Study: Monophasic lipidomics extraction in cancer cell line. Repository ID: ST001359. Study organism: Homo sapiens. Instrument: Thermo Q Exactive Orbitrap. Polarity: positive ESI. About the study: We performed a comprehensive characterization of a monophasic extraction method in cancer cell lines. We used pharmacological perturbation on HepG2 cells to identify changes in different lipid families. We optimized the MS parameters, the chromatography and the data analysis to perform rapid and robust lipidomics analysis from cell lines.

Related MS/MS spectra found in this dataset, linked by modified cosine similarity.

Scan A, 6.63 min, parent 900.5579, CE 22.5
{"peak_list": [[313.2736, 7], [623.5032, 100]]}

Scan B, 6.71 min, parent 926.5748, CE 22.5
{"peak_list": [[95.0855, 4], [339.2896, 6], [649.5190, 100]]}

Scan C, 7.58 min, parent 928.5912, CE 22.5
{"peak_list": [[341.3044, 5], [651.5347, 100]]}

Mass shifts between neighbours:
C - B: 2.0165 (+H2)
B - A: 26.0169 (+C2H2)

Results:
B: [M+NH4]+ of PI 40:7, C49H81O13P (rule-based lipid annotation).
C: [M+NH4]+ of PI 40:6, C49H83O13P (rule-based lipid annotation).
A: Level 3: PI 38:6 | C47H79O13P | [M+NH4]+.
